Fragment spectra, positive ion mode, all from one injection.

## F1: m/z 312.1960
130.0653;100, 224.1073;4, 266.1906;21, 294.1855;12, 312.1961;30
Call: Ion formula C20H26NO2+; adduct and structure open. Class: Indoles and derivatives. Retention time: 5.2 min.
Fragment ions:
- 130.0653 C9H8N+
- 224.1073 C15H14NO+ (C5H12O lost)
- 266.1906 C19H24N+ (CH2O2 lost)
- 294.1855 C20H24NO+ (H2O lost)
- 312.1961 C20H26NO2+ precursor

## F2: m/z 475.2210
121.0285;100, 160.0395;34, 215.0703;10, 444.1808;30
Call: Ion formula C28H31N2O5+; adduct and structure open. Retention time: 4.9 min.
Fragment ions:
- 121.0285 C7H5O2+
- 160.0395 C9H6NO2+
- 215.0703 C13H11O3+
- 444.1808 C27H26NO5+ (CH5N lost)

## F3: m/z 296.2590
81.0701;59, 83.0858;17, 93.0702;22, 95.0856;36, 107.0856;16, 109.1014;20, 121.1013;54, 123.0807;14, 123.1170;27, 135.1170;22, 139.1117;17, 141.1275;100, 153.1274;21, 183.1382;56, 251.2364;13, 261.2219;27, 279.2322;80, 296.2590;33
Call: Ion formula C18H34NO2+; adduct and structure open. Retention time: 5.0 min.
Fragment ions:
- 81.0701 C6H9+
- 83.0858 C6H11+
- 93.0702 C7H9+
- 95.0856 C7H11+
- 107.0856 C8H11+
- 109.1014 C8H13+
- 121.1013 C9H13+
- 123.0807 C8H11O+
- 123.1170 C9H15+
- 135.1170 C10H15+
- 139.1117 C9H15O+
- 141.1275 C9H17O+
- 153.1274 C10H17O+
- 183.1382 C11H19O2+
- 251.2364 C17H31O+ (CH3NO lost)
- 261.2219 C18H29O+ (H2O + NH3 lost)
- 279.2322 C18H31O2+ (NH3 lost)
- 296.2590 C18H34NO2+ precursor

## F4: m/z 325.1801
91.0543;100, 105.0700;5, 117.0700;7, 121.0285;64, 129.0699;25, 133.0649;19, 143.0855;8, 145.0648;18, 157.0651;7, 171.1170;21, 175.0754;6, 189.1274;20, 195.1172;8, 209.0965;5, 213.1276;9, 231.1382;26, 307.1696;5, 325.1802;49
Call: Ion formula C21H25O3+; adduct and structure open. Retention time: 4.9 min.
Fragment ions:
- 91.0543 C7H7+
- 105.0700 C8H9+
- 117.0700 C9H9+
- 121.0285 C7H5O2+
- 129.0699 C10H9+
- 133.0649 C9H9O+
- 143.0855 C11H11+
- 145.0648 C10H9O+
- 157.0651 C11H9O+
- 171.1170 C13H15+
- 175.0754 C11H11O2+
- 189.1274 C13H17O+
- 195.1172 C15H15+
- 209.0965 C15H13O+
- 213.1276 C15H17O+
- 231.1382 C15H19O2+ (C6H6O lost)
- 307.1696 C21H23O2+ (H2O lost)
- 325.1802 C21H25O3+ precursor

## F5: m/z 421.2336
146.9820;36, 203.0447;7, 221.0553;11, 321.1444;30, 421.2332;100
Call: C18H39NaO7P+; most likely C18H39O7P as [M+Na]+. No structure assigned. Class: Organic phosphoric acids and derivatives. Retention time: 5.2 min.
Possible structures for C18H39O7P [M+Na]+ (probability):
- Tri(butoxyethyl)phosphate, CCCCOCCOP(=O)(OCCOCCCC)OCCOCCCC (14%)
- none of these (86%)
Fragment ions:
- 146.9820 C2H5NaO4P+
- 203.0447 C6H13NaO4P+
- 221.0553 C6H15NaO5P+
- 321.1444 C12H27NaO6P+
- 421.2332 C18H39NaO7P+ precursor

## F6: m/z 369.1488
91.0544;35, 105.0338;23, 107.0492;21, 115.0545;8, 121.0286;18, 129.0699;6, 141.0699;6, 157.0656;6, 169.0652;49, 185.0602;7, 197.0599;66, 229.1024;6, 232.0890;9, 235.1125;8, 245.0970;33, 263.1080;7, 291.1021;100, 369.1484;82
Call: C25H21O3+; most likely C25H20O3 as [M+H]+. No structure assigned. Retention time: 5.1 min.
Possible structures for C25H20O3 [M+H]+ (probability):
- Maculalactone N, O=C1OC(=Cc2ccccc2)C(Cc2ccccc2)=C1Cc1ccc(O)cc1 (16%)
- O=C1OC(=Cc2ccc(O)cc2)C(Cc2ccccc2)=C1Cc1ccccc1 (in silico) (13%)
- O=C1OC(=Cc2ccccc2)C(Cc2ccc(O)cc2)=C1Cc1ccccc1 (in silico) (4%)
- none of these (67%)
Fragment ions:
- 91.0544 C7H7+
- 105.0338 C7H5O+
- 107.0492 C7H7O+
- 115.0545 C9H7+
- 121.0286 C7H5O2+
- 129.0699 C10H9+
- 141.0699 C11H9+
- 157.0656 C11H9O+
- 169.0652 C12H9O+
- 185.0602 C12H9O2+
- 197.0599 C13H9O2+
- 229.1024 C18H13+
- 235.1125 C17H15O+
- 245.0970 C18H13O+
- 263.1080 C18H15O2+
- 291.1021 C19H15O3+ (C6H6 lost)
- 369.1484 C25H21O3+ precursor

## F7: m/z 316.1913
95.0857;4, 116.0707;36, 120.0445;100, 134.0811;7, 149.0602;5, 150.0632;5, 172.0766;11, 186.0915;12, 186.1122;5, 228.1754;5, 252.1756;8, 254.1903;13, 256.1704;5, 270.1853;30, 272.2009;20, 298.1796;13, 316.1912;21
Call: Ion formula C19H26NO3+; adduct and structure open. Retention time: 5.0 min.
Fragment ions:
- 95.0857 C7H11+
- 116.0707 C5H10NO2+
- 120.0445 C7H6NO+
- 134.0811 C5H12NO3+
- 149.0602 C9H9O2+
- 172.0766 C11H10NO+
- 186.0915 C12H12NO+
- 186.1122 C9H16NO3+
- 228.1754 C16H22N+ (C3H4O3 lost)
- 252.1756 C18H22N+ (CH2O2 + H2O lost)
- 254.1903 C18H24N+ (CH2O3 lost)
- 256.1704 C17H22NO+ (C2H4O2 lost)
- 270.1853 C18H24NO+ (CH2O2 lost)
- 272.2009 C18H26NO+ (CO2 lost)
- 298.1796 C19H24NO2+ (H2O lost)
- 316.1912 C19H26NO3+ precursor

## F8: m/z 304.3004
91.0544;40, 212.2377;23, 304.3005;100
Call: Ion formula C21H38N+; adduct and structure open. Class: Benzene and substituted derivatives. Retention time: 5.1 min.
Fragment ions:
- 91.0544 C7H7+
- 212.2377 C14H30N+ (C7H8 lost)
- 304.3005 C21H38N+ precursor

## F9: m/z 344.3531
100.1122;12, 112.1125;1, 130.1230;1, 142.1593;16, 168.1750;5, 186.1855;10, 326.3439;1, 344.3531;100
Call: C21H46NO2+; most likely C21H45NO2 as [M+H]+. No structure assigned. Retention time: 5.0 min.
Possible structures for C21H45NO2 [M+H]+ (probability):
- CCCCCCCCCCOCC(O)CN(CCCC)CCCC (in silico) (11%)
- none of these (89%)
Fragment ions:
- 100.1122 C6H14N+
- 112.1125 C7H14N+
- 130.1230 C7H16NO+
- 142.1593 C9H20N+
- 168.1750 C11H22N+
- 186.1855 C11H24NO+
- 344.3531 C21H46NO2+ precursor

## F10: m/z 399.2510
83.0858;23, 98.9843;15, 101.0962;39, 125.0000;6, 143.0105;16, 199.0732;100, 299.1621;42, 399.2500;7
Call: Level 2: Tri(butoxyethyl)phosphate | C18H39O7P | [M+H]+ | CCCCOCCOP(=O)(OCCOCCCC)OCCOCCCC. Class: Organic phosphoric acids and derivatives. Retention time: 5.2 min.
Fragment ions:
- 83.0858 C6H11+
- 98.9843 H4O4P+
- 101.0962 C6H13O+
- 125.0000 C2H6O4P+
- 143.0105 C2H8O5P+
- 199.0732 C6H16O5P+
- 299.1621 C12H28O6P+
- 399.2500 C18H40O7P+ precursor

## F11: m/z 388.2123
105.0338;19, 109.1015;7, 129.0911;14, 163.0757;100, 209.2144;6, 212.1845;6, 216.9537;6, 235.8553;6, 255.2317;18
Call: Ion formula C22H30NO5+; adduct and structure open. Retention time: 5.2 min.
Fragment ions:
- 105.0338 C7H5O+
- 109.1015 C8H13+
- 129.0911 C7H13O2+
- 163.0757 C10H11O2+

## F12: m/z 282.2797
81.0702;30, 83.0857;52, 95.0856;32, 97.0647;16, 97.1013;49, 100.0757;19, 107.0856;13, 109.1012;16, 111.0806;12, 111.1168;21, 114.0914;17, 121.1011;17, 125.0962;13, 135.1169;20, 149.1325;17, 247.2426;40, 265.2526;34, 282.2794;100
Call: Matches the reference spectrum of FA 18:1 amide: C18H35NO, ion [M+H]+. Double-bond position and branching are not determined. (fatty acid amide). Retention time: 5.0 min.
Fragment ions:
- 81.0702 C6H9+
- 83.0857 C6H11+
- 95.0856 C7H11+
- 97.1013 C7H13+
- 100.0757 C5H10NO+
- 107.0856 C8H11+
- 109.1012 C8H13+
- 111.1168 C8H15+
- 114.0914 C6H12NO+
- 121.1011 C9H13+
- 125.0962 C8H13O+
- 135.1169 C10H15+
- 149.1325 C11H17+
- 247.2426 C18H31+ (H2O + NH3 lost)
- 265.2526 C18H33O+ (NH3 lost)
- 282.2794 C18H36NO+ precursor

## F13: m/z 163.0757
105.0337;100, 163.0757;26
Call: Ion formula C10H11O2+; adduct and structure open. Retention time: 5.1 min.
Possible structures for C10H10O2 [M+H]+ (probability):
- Allyl benzoate, C=CCOC(=O)c1ccccc1 (30%)
- Benzoylacetone, CC(=O)CC(=O)c1ccccc1 (17%)
- none of these (53%)
Fragment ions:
- 105.0337 C7H5O+ (C3H6O lost)
- 163.0757 C10H11O2+ precursor

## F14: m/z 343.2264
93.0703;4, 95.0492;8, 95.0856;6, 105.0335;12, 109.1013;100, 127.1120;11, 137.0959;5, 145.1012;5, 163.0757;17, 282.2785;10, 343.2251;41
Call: Ion formula C22H31O3+; adduct and structure open. Retention time: 4.9 min.
Fragment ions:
- 93.0703 C7H9+
- 95.0492 C6H7O+
- 95.0856 C7H11+
- 105.0335 C7H5O+
- 109.1013 C8H13+
- 127.1120 C8H15O+
- 137.0959 C9H13O+
- 145.1012 C11H13+
- 163.0757 C10H11O2+
- 343.2251 C22H31O3+ precursor

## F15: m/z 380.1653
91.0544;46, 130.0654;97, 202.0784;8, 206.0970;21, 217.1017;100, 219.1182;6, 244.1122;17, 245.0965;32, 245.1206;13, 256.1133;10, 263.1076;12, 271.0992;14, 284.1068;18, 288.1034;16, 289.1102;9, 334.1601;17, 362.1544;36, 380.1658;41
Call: C26H22NO2+; most likely C26H21NO2 as [M+H]+. No structure assigned. Retention time: 5.1 min.
Fragment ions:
- 91.0544 C7H7+
- 130.0654 C9H8N+
- 206.0970 C15H12N+
- 217.1017 C17H13+
- 244.1122 C18H14N+
- 245.0965 C18H13O+
- 245.1206 C18H15N+•
- 256.1133 C19H14N+
- 263.1076 C18H15O2+
- 271.0992 C19H13NO+•
- 284.1068 C20H14NO+ (C6H8O lost)
- 334.1601 C25H20N+ (CH2O2 lost)
- 362.1544 C26H20NO+ (H2O lost)
- 380.1658 C26H22NO2+ precursor

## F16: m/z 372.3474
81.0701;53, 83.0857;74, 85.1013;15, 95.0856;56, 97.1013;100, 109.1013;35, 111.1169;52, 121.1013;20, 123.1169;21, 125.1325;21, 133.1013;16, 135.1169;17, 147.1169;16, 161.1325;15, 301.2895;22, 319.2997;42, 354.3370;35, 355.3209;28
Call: Ion formula C22H46NO3+; adduct and structure open. Retention time: 5.3 min.
Fragment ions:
- 81.0701 C6H9+
- 83.0857 C6H11+
- 85.1013 C6H13+
- 95.0856 C7H11+
- 97.1013 C7H13+
- 109.1013 C8H13+
- 111.1169 C8H15+
- 121.1013 C9H13+
- 123.1169 C9H15+
- 125.1325 C9H17+
- 133.1013 C10H13+
- 135.1169 C10H15+
- 147.1169 C11H15+
- 161.1325 C12H17+
- 301.2895 C22H37+ (H9NO3 lost)
- 319.2997 C22H39O+ (2 H2O + NH3 lost)
- 354.3370 C22H44NO2+ (H2O lost)
- 355.3209 C22H43O3+ (NH3 lost)

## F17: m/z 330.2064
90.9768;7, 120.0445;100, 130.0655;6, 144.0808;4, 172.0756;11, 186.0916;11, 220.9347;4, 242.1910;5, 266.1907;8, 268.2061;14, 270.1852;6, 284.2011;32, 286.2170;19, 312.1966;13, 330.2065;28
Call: Ion formula C20H28NO3+; adduct and structure open. Retention time: 5.2 min.
Fragment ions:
- 120.0445 C7H6NO+
- 130.0655 C9H8N+
- 144.0808 C10H10N+
- 172.0756 C11H10NO+
- 186.0916 C12H12NO+
- 242.1910 C17H24N+ (C3H4O3 lost)
- 266.1907 C19H24N+ (CH2O2 + H2O lost)
- 268.2061 C19H26N+ (CH2O3 lost)
- 270.1852 C18H24NO+ (C2H4O2 lost)
- 284.2011 C19H26NO+ (CH2O2 lost)
- 286.2170 C19H28NO+ (CO2 lost)
- 312.1966 C20H26NO2+ (H2O lost)
- 330.2065 C20H28NO3+ precursor

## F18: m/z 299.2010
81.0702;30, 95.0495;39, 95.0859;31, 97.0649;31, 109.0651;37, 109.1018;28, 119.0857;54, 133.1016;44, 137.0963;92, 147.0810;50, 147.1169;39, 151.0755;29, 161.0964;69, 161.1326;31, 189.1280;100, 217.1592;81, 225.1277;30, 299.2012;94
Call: Ion formula C20H27O2+; adduct and structure open. May be an in-source fragment. Retention time: 5.1 min.
Fragment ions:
- 81.0702 C6H9+
- 95.0495 C6H7O+
- 95.0859 C7H11+
- 97.0649 C6H9O+
- 109.0651 C7H9O+
- 109.1018 C8H13+
- 119.0857 C9H11+
- 133.1016 C10H13+
- 137.0963 C9H13O+
- 147.0810 C10H11O+
- 147.1169 C11H15+
- 151.0755 C9H11O2+
- 161.0964 C11H13O+
- 161.1326 C12H17+
- 189.1280 C13H17O+
- 217.1592 C15H21O+ (C5H6O lost)
- 225.1277 C16H17O+ (C4H10O lost)
- 299.2012 C20H27O2+ precursor

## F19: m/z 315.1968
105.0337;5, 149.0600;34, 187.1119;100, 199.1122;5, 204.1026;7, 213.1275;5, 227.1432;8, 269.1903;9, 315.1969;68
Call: Level 3: C20H26O3 | [M+H]+ | 1,4a-dimethyl-9-oxo-7-propan-2-yl-3,4,10,10a-tetrahydro-2H-phenanthrene-1-carboxylic acid or isomer | CC(C)c1ccc2c(c1)C(=O)CC1C(C)(C(=O)O)CCCC21C. (Lipids and lipid-like molecules > Prenol lipids). Retention time: 4.8 min.
Fragment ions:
- 187.1119 C13H15O+
- 199.1122 C14H15O+
- 213.1275 C15H17O+
- 227.1432 C16H19O+ (C4H8O2 lost)
- 269.1903 C19H25O+ (CH2O2 lost)
- 315.1969 C20H27O3+ precursor

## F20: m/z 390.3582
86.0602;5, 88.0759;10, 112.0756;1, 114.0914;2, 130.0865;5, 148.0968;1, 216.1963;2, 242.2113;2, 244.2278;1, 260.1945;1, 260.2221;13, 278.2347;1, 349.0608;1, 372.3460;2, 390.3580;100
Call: C22H48NO4+; most likely C22H47NO4 as [M+H]+. No structure assigned. Retention time: 5.0 min.
Possible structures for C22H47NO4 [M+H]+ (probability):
- 1-[(2-hydroxy-3-octoxypropyl)amino]-3-octoxypropan-2-ol, CCCCCCCCOCC(O)CNCC(O)COCCCCCCCC (10%)
- none of these (90%)
Fragment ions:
- 86.0602 C4H8NO+
- 88.0759 C4H10NO+
- 112.0756 C6H10NO+
- 114.0914 C6H12NO+
- 130.0865 C6H12NO2+
- 148.0968 C6H14NO3+
- 216.1963 C12H26NO2+
- 244.2278 C14H30NO2+
- 260.2221 C14H30NO3+
- 390.3580 C22H48NO4+ precursor

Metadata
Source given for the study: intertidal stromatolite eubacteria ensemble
Mass spectrometer: Q Exactive
Study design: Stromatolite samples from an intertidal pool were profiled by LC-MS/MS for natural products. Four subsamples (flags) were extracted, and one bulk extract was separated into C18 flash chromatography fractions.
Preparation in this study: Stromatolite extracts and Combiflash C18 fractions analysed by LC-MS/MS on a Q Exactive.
This injection: setting: intertidal pool
Project: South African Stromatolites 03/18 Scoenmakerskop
